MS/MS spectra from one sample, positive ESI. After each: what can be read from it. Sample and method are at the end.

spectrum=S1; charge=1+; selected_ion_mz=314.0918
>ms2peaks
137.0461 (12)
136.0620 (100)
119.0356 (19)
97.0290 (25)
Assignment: C11H15N5O4S, [M+H]+: 5'-Deoxy-5'-(methylsulfinyl)adenosine or an isomer (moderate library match). CS(=O)CC1OC(n2cnc3c(N)ncnc32)C(O)C1O. tR 1.2 min.
Annotated peaks: m/z 136.0620 C5H6N5+ | m/z 119.0356 C5H3N4+ | m/z 97.0290 C5H5O2+

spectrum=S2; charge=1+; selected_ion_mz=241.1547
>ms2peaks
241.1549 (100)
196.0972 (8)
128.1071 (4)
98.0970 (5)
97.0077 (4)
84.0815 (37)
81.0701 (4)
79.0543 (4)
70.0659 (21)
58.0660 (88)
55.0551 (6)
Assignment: The ion is C12H21N2O3+. Estimated probability 1.00. tR 1.2 min.
Ranked candidates: N,N-dimethyl-prolyl-proline, C[N+]1(C)CCCC1C(=O)N1CCCC1C(=O)O as [M]+: 30% | CN(C)CCC=CC(=O)N1CCCC1C(=O)O as [M+H]+ (in silico): 3% | none of these: 67%
Annotated peaks: m/z 241.1549 C12H21N2O3+ precursor | m/z 196.0972 C10H14NO3+ | m/z 128.1071 C7H14NO+ | m/z 98.0970 C6H12N+ | m/z 84.0815 C5H10N+ | m/z 81.0701 C6H9+ | m/z 79.0543 C6H7+ | m/z 70.0659 C4H8N+ | m/z 58.0660 C3H8N+ | m/z 55.0551 C4H7+

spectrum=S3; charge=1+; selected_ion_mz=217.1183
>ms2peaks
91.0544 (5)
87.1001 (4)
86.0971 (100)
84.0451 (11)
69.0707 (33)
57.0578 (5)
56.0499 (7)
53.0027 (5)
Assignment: Ion C9H17N2O4+, likely [M+H]+ of C9H16N2O4; structure open. Likely class: Carboxylic acids and derivatives. Estimated probability 0.96. tR 1.2 min.
Annotated peaks: m/z 91.0544 C7H7+ | m/z 86.0971 C5H12N+ | m/z 84.0451 C4H6NO+ | m/z 69.0707 C5H9+ | m/z 56.0499 C3H6N+ | m/z 53.0027 C3HO+

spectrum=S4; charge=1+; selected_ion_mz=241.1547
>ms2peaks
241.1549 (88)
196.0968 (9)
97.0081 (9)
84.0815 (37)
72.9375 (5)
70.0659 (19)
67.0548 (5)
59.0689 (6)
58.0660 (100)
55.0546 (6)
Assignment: The ion is C12H21N2O3+. Estimated probability 1.00. tR 1.2 min.
Ranked candidates: N,N-dimethyl-prolyl-proline, C[N+]1(C)CCCC1C(=O)N1CCCC1C(=O)O as [M]+: 30% | CN(C)CCC=CC(=O)N1CCCC1C(=O)O as [M+H]+ (in silico): 3% | none of these: 67%
Annotated peaks: m/z 241.1549 C12H21N2O3+ precursor | m/z 196.0968 C10H14NO3+ | m/z 84.0815 C5H10N+ | m/z 70.0659 C4H8N+ | m/z 67.0548 C5H7+ | m/z 58.0660 C3H8N+ | m/z 55.0546 C4H7+

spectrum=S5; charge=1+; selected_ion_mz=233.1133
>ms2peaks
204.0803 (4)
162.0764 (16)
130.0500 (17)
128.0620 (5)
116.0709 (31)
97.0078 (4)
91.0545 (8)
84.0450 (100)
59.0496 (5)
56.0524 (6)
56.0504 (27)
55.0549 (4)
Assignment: Ion C9H17N2O5+, likely [M+H]+ of C9H16N2O5; structure open. Likely class: Carboxylic acids and derivatives. Estimated probability 0.91. tR 1.3 min.
Annotated peaks: m/z 162.0764 C6H12NO4+ | m/z 130.0500 C5H8NO3+ | m/z 116.0709 C5H10NO2+ | m/z 91.0545 C7H7+ | m/z 84.0450 C4H6NO+ | m/z 59.0496 C3H7O+ | m/z 56.0504 C3H6N+ | m/z 55.0549 C4H7+

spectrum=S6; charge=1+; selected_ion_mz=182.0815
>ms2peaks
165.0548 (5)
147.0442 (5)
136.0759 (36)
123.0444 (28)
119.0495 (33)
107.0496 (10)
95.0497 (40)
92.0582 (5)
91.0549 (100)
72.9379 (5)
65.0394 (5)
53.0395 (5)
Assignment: [M+H]+, C9H11NO3, c1cc(O)ccc1CC(N)C(=O)O, Tyrosine [level 2] Stereochemistry is not determined. tR 1.3 min.
Annotated peaks: m/z 165.0548 C9H9O3+ | m/z 147.0442 C9H7O2+ | m/z 136.0759 C8H10NO+ tyrosine immonium | m/z 123.0444 C7H7O2+ | m/z 119.0495 C8H7O+ | m/z 107.0496 C7H7O+ hydroxybenzyl | m/z 95.0497 C6H7O+ from *c1ccc(O)cc1 | m/z 91.0549 C7H7+ benzyl/tropylium | m/z 65.0394 C5H5+

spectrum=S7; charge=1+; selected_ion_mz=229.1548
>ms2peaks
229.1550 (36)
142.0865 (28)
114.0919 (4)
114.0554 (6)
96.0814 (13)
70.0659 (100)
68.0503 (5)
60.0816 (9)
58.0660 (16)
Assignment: The ion is C11H21N2O3+. Estimated probability 0.99. tR 1.3 min.
Ranked candidates for C11H20N2O3 [M]+: Tmap, CC(C(=O)N1CCCC1C(=O)[O-])[N+](C)(C)C: 30% | none of these: 70%
Annotated peaks: m/z 229.1550 C11H21N2O3+ precursor | m/z 142.0865 C7H12NO2+ | m/z 114.0919 C6H12NO+ | m/z 114.0554 C5H8NO2+ | m/z 96.0814 C6H10N+ | m/z 70.0659 C4H8N+ | m/z 68.0503 C4H6N+ | m/z 60.0816 C3H10N+ | m/z 58.0660 C3H8N+

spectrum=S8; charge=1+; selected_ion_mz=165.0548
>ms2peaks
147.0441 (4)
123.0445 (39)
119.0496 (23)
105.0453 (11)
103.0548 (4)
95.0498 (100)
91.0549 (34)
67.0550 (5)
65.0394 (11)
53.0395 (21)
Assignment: The ion is C9H9O3+. Estimated probability 1.00. tR 1.3 min.
Annotated peaks: m/z 147.0441 C9H7O2+ | m/z 123.0445 C7H7O2+ | m/z 119.0496 C8H7O+ | m/z 103.0548 C8H7+ | m/z 95.0498 C6H7O+ | m/z 91.0549 C7H7+ | m/z 67.0550 C5H7+ | m/z 65.0394 C5H5+ | m/z 53.0395 C4H5+

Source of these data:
Acquired on: Thermo-Fisher Q-Orbitrap MS/MS
Study design: Non-targeted UHPLC-Q-Exactive screening of pyrrolizidine alkaloids in Chinese medicinal plants. Runs are plant extracts.
Preparation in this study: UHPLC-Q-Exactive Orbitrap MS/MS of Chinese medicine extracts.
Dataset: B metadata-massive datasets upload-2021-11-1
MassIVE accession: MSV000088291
